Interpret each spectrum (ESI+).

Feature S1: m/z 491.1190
- Very strong (above 60% of base peak): 177.0555 [C10H9O3+]
- Medium (5-25%): 145.0288 [C9H5O2+] 178.0595
- Weak (below 5%): 149.0604 117.0317 211.0738 150.0688 179.0610 146.0385 97.0676 305.0833 265.0851 265.0373 98.0272 259.1018 328.7650 251.1252 363.0740 346.1330 483.1433 230.0569 268.0616 360.1235 427.2156 431.0732 483.1937 120.0479 176.0474
Best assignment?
The ion is C23H23O12+. Likely class: Cinnamic acids and derivatives. tR 3.3 min.

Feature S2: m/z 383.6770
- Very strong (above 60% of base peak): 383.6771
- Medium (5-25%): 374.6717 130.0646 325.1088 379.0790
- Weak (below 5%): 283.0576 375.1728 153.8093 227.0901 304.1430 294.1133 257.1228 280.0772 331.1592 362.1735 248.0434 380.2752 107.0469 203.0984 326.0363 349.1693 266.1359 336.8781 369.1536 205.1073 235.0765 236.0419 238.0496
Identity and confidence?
Unassigned. tR 3.9 min.

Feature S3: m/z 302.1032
- Very strong (above 60% of base peak): 302.1022 [C16H16NO5+ (precursor)]
- Medium (5-25%): 287.0799 241.0747 269.0660 244.0576 198.0537 272.0562 [C14H10NO5+ (loss of C2H6)]
- Weak (below 5%): 242.0782 288.0929 246.9642 278.9039 185.0803 281.0564 226.0495 [C13H8NO3+ (loss of C3H8O2)] 85.0637 [C5H9O+] 188.0684 288.0088 113.0893 258.0765 [C14H12NO4+ (loss of C2H4O)] 272.0097 137.0634 171.0593 170.0579 243.0692 260.1192 282.1035 205.0481 213.0438
Annotation?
The ion is C16H16NO5+. tR 4.3 min.

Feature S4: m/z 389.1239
- Very strong (above 60% of base peak): 389.1260 [C20H21O8+ (precursor)] 359.0755 [C18H15O8+ (loss of C2H6)]
- Medium (5-25%): 360.0818 374.0961 313.0728 [C17H13O6+ (loss of C3H8O2)] 344.0537 341.0663 [C18H13O7+ (loss of C2H8O)] 211.0271 375.0990
- Weak (below 5%): 316.0574 183.0326 331.0787 287.0620 253.0910 329.1286 336.9275 327.0540 300.9026 288.0629 349.1642 369.1084 152.0443 275.0528 191.9238 331.2091 379.6805 230.0554 234.0892
What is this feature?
Ion C20H21O8+, likely [M+H]+ of C20H20O8; structure open. Likely class: Flavonoids. tR 4.5 min.

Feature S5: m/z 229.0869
- Very strong (above 60% of base peak): 229.0865 [C14H13O3+ (precursor)]
- Strong (25-60%): 175.0398 [C10H7O3+ (loss of C4H6)]
- Medium (5-25%): 213.0557 [C13H9O3+ (loss of CH4)]
- Weak (below 5%): 214.0615 189.0555 [C11H9O3+ (loss of C3H4)] 187.0402 [C11H7O3+ (loss of C3H6)] 159.0427 147.0442 [C9H7O2+ (loss of C5H6O)] 173.0610 [C11H9O2+ (loss of C3H4O)] 187.0735 176.0450 131.0465 201.0573 211.0720 205.0604 145.0679 155.0824 145.0997 183.0516 200.0482 170.0878 199.0359 195.0318 226.9645 215.0649 128.0617 134.8666 184.0494
Annotation?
Ion C14H13O3+, likely [M+H]+ of C14H12O3; structure open. tR 4.8 min.
Structure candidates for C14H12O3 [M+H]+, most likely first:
Seselin, CC1(C)C=Cc2c(ccc3ccc(=O)oc23)O1 (0.19)
Xanthyletin, CC1(C)C=Cc2cc3ccc(=O)oc3cc2O1 (0.11)
none of these (0.70)

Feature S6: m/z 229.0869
- Very strong (above 60% of base peak): 229.0869 [C14H13O3+ (precursor)]
- Strong (25-60%): 175.0390 [C10H7O3+ (loss of C4H6)]
- Weak (below 5%): 214.0631 187.0386 [C11H7O3+ (loss of C3H6)] 147.0453 [C9H7O2+ (loss of C5H6O)] 213.0559 [C13H9O3+ (loss of CH4)] 186.0672 211.0778 [C14H11O2+ (loss of H2O)] 176.0413 131.0497 [C9H7O+ (loss of C5H6O2)] 183.0854 172.0902 142.0787 201.0511 227.0670 173.0569 159.0395 186.9576 200.9453 185.0562 155.0882 187.0721 173.8010 204.9716 215.0705 219.0307 119.0879 163.0479
Identity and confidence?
The ion is C14H13O3+. tR 4.8 min.

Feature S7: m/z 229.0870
- Very strong (above 60% of base peak): 229.0870 [C14H13O3+ (precursor)]
- Medium (5-25%): 175.0402 [C10H7O3+ (loss of C4H6)]
- Weak (below 5%): 214.0615 213.0579 187.0387 [C11H7O3+ (loss of C3H6)] 173.0600 [C11H9O2+ (loss of C3H4O)] 159.0462 131.0493 [C9H7O+ (loss of C5H6O2)] 201.0948 185.0594 [C12H9O2+ (loss of C2H4O)] 227.0730 211.0728 155.0796 187.0709 188.0810 176.0439 144.0575 158.0812 163.0390 [C9H7O3+ (loss of C5H6)] 147.0456 [C9H7O2+ (loss of C5H6O)] 173.0324 201.0574 173.0943 92.9599 157.0632 212.0828 162.8905 129.0711 [C10H9+ (loss of C4H4O3)]
What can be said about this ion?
Ion C14H13O3+, likely [M+H]+ of C14H12O3; structure open. tR 4.8 min.
Structure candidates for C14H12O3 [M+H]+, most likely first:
Seselin, CC1(C)C=Cc2c(ccc3ccc(=O)oc23)O1 (0.19)
Xanthyletin, CC1(C)C=Cc2cc3ccc(=O)oc3cc2O1 (0.11)
none of these (0.70)

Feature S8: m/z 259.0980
- Very strong (above 60% of base peak): 259.0974 [C15H15O4+ (precursor)]
- Medium (5-25%): 229.0502 [C13H9O4+ (loss of C2H6)] 227.0710 [C14H11O3+ (loss of CH4O)] 205.0497 [C11H9O4+ (loss of C4H6)] 244.0778 234.9494 201.0547 [C12H9O3+ (loss of C3H6O)]
- Weak (below 5%): 189.0568 [C11H9O3+ (loss of C4H6O)] 252.9497 213.0578 217.0519 [C12H9O4+ (loss of C3H6)] 243.0619 243.1110 202.0244 216.9405 198.0667 228.0691 231.0508 230.0548 143.0876 230.9270 177.0541 [C10H9O3+ (loss of C5H6O)] 217.0879 [C13H13O3+ (loss of C2H2O)] 204.0389 236.9467 199.0801 212.0511 188.0194
What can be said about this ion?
Ion C15H15O4+, likely [M+H]+ of C15H14O4; structure open. Likely class: Coumarins and derivatives. tR 4.8 min.
Structure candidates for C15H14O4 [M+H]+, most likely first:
Xanthoxyletin, COc1c2c(cc3oc(=O)ccc13)OC(C)(C)C=C2 (0.12)
none of these (0.88)

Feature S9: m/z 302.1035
- Very strong (above 60% of base peak): 302.1028 [C16H16NO5+ (precursor)]
- Strong (25-60%): 287.0797
- Medium (5-25%): 272.0561 [C14H10NO5+ (loss of C2H6)] 244.0623 [C13H10NO4+ (loss of C3H6O)] 269.0710
- Weak (below 5%): 286.0682 288.0834 259.0890 258.0764 [C14H12NO4+ (loss of C2H4O)] 243.0546 241.0701 245.0648 273.0592 271.0544 257.0661 270.0363 226.0533 199.0595 243.7691 230.0837 239.0579 242.0623 259.1199 103.8726 199.1191 203.1495 214.0531 250.9443
Annotation?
Ion C16H16NO5+, likely [M+H]+ of C16H15NO5; structure open. Likely class: Quinolines and derivatives. tR 4.9 min.
Structure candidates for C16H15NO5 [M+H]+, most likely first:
Citrusinine I, COc1cc(O)c2c(=O)c3cccc(O)c3n(C)c2c1OC (0.30)
1,5-dihydroxy-2,3-dimethoxy-10-methyl-9-acridone, COc1cc2c(c(O)c1OC)c(=O)c1cccc(O)c1n2C (0.06)
none of these (0.64)

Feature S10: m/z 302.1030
- Very strong (above 60% of base peak): 302.1030 [C16H16NO5+ (precursor)]
- Medium (5-25%): 258.0757 [C14H12NO4+ (loss of C2H4O)] 287.0790 286.0730 [C15H12NO5+ (loss of CH4)] 269.0681 272.0565 [C14H10NO5+ (loss of C2H6)] 244.0596 [C13H10NO4+ (loss of C3H6O)]
- Weak (below 5%): 288.0841 259.0821 270.0757 [C15H12NO4+ (loss of CH4O)] 241.0761 215.0564 243.0532 284.0560 271.0805 212.0714 [C13H10NO2+ (loss of C3H6O3)] 214.0516 [C12H8NO3+ (loss of C4H8O2)] 266.9616 276.9333 257.7596 260.0883 199.0633 258.1922 180.0416 242.0627 245.0607 287.0222 198.0545
What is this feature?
Ion C16H16NO5+, likely [M+H]+ of C16H15NO5; structure open. Likely class: Quinolines and derivatives. tR 5.3 min.
Structure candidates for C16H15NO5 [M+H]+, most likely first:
Citpressine I, COc1cc(O)c2c(=O)c3ccc(O)c(OC)c3n(C)c2c1 (0.22)
1-hydroxy-3,5,6-trimethoxy-10H-acridin-9-one, COc1cc(O)c2c(=O)c3ccc(OC)c(OC)c3[nH]c2c1 (0.04)
grandisine I, COc1cc(O)c2c(=O)c3ccc(OC)c(O)c3n(C)c2c1 (0.04)
none of these (0.70)

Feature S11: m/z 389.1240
- Very strong (above 60% of base peak): 389.1241 [C20H21O8+ (precursor)]
- Medium (5-25%): 331.0809 [C17H15O7+ (loss of C3H6O)] 356.0916 313.0710 [C17H13O6+ (loss of C3H8O2)] 374.0971
- Weak (below 5%): 341.0657 [C18H13O7+ (loss of C2H8O)] 359.0764 [C18H15O8+ (loss of C2H6)] 285.0782 [C16H13O5+ (loss of C4H8O3)] 328.0893 373.0909 [C19H17O8+ (loss of CH4)] 355.0787 332.0833 316.0613 360.0817 288.0671 357.0937 301.0376 [C15H9O7+ (loss of C5H12O)] 273.0419 [C14H9O6+ (loss of C6H12O2)] 315.0553 358.0904 299.0924 [C17H15O5+ (loss of C3H6O3)] 314.0766 327.0907 165.0547 [C9H9O3+] 257.0462 269.0456 349.1466 287.0514
What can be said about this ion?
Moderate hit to Artemetin, COc1ccc(-c2oc3cc(OC)c(OC)c(O)c3c(=O)c2OC)cc1OC; C20H20O8 as [M+H]+. The formula is firmer than the structure. Belongs to Flavonoids. tR 5.3 min.

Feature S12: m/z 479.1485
- Very strong (above 60% of base peak): 251.0687 [C14H12NaO3+]
- Strong (25-60%): 269.0781 [C14H14NaO4+]
- Medium (5-25%): 252.0720
- Weak (below 5%): 270.0817 371.1052 292.0951 372.1146 275.0736 229.0860 380.1121 253.0830 266.0687 231.1012
Identity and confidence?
The ion is C28H24NaO6+. Likely class: Coumarins and derivatives. tR 5.3 min.

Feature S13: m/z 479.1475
- Very strong (above 60% of base peak): 251.0689
- Strong (25-60%): 269.0792 [C14H14NaO4+]
- Medium (5-25%): 252.0723 371.1064 275.0765
- Weak (below 5%): 372.1115 270.0831 380.1091 292.0948 229.0870 266.0768 253.0807 276.0832 271.0911 211.0753 381.1145
Annotation?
The ion is C28H24NaO6+. Likely class: Coumarins and derivatives. tR 5.4 min.

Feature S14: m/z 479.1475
- Very strong (above 60% of base peak): 251.0689
- Medium (5-25%): 269.0786 [C14H14NaO4+] 252.0728 371.1063
- Weak (below 5%): 275.0772 270.0832 266.0717 380.1117 292.0956 229.0872 321.0620 372.1093
Annotation?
The ion is C28H24NaO6+. Likely class: Coumarins and derivatives. tR 5.4 min.

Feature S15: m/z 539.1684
- Very strong (above 60% of base peak): 281.0794
- Strong (25-60%): 299.0893 [C15H16NaO5+]
- Medium (5-25%): 282.0833 416.1208 300.0933
- Weak (below 5%): 305.0880 322.1048 425.1262 536.1616 536.6613 259.0979 261.1035 260.1014 283.0868 417.1266
Annotation?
The ion is C30H28NaO8+. tR 5.8 min.

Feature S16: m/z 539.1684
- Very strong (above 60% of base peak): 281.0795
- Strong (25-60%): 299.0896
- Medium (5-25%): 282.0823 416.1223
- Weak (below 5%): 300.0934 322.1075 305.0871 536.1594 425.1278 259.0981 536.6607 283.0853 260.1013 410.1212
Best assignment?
The ion is C30H28NaO8+. tR 5.8 min.

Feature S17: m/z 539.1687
- Very strong (above 60% of base peak): 281.0797
- Strong (25-60%): 299.0895 [C15H16NaO5+]
- Medium (5-25%): 282.0814
- Weak (below 5%): 300.0956 416.1208 322.1089 259.0960 283.0815 260.0977
Which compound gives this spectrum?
The ion is C30H28NaO8+. tR 5.8 min.

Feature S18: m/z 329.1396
- Very strong (above 60% of base peak): 245.0813 [C14H13O4+ (loss of C5H8O)] 227.0722 [C14H11O3+ (loss of C5H10O2)]
- Strong (25-60%): 327.1615 329.1426 [C19H21O5+ (precursor)]
- Medium (5-25%): 175.0409 [C10H7O3+ (loss of C9H14O2)] 271.0968 [C16H15O4+ (loss of C3H6O)] 246.0815 217.0799 285.1121 [C17H17O4+ (loss of C2H4O)] 253.0786 259.0975 [C15H15O4+ (loss of C4H6O)] 298.1221 85.0638 [C5H9O+] 199.0747 [C13H11O2+ (loss of C6H10O3)] 181.0609 228.0670
- Weak (below 5%): 327.1204 173.0207 255.0658 [C15H11O4+ (loss of C4H10O)] 171.0800 [C12H11O+ (loss of C7H10O4)] 142.0801 286.1061 241.0540 303.0604 266.9469 255.1094 224.8008 245.0277
Annotation?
The ion is C19H21O5+. Likely class: Coumarins and derivatives. tR 5.9 min.

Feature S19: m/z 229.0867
- Very strong (above 60% of base peak): 229.0863 [C14H13O3+ (precursor)]
- Medium (5-25%): 175.0396 [C10H7O3+ (loss of C4H6)] 187.0404 [C11H7O3+ (loss of C3H6)]
- Weak (below 5%): 214.0649 213.0549 [C13H9O3+ (loss of CH4)] 147.0460 187.0758 [C12H11O2+ (loss of C2H2O)] 173.0590 [C11H9O2+ (loss of C3H4O)] 211.0742 [C14H11O2+ (loss of H2O)] 159.0429 199.0395 [C12H7O3+ (loss of C2H6)] 176.0405 158.0743 169.0654 [C12H9O+ (loss of C2H4O2)] 185.0952 [C13H13O+ (loss of CO2)] 170.0733 201.0303 201.0569 [C12H9O3+ (loss of C2H4)] 201.0909 [C13H13O2+ (loss of CO)] 163.9380 161.0947 171.0419 115.0512 146.0746 227.0754 145.0779 130.0785 164.0403
Annotation?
The ion is C14H13O3+. tR 5.9 min.

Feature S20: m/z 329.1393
- Very strong (above 60% of base peak): 245.0817 [C14H13O4+ (loss of C5H8O)]
- Strong (25-60%): 227.0724 [C14H11O3+ (loss of C5H10O2)] 329.1389 [C19H21O5+ (precursor)] 175.0397 [C10H7O3+ (loss of C9H14O2)]
- Medium (5-25%): 327.1609 246.0852 85.0655 [C5H9O+] 217.0839 199.0726 171.0816 [C12H11O+ (loss of C7H10O4)] 239.0686
- Weak (below 5%): 228.0713 189.0546 [C11H9O3+ (loss of C8H12O2)] 271.0976 297.1130 128.0639 147.0453 285.1125 241.0510 153.0714 203.0347 229.0840 199.0373 325.1049 155.0860 259.0958 229.2501 176.0421
What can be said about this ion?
The ion is C19H21O5+. Likely class: Coumarins and derivatives. tR 5.9 min.
Structure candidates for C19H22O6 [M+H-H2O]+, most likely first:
CC(C)CC(=O)OC1C(O)c2c(ccc3ccc(=O)oc23)OC1(C)C (0.13)
none of these (0.87)

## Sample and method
Organism: Citrus sinensis
Acquired on: maXis 4G
Preparation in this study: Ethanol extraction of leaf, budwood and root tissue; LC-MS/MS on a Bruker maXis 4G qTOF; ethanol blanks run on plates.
Sample: extract: ethanol; genotype: rootstock Swingle; disease rating: 1; setting: orchard grove; material: Budwood; strain: Hamlin scion
Title: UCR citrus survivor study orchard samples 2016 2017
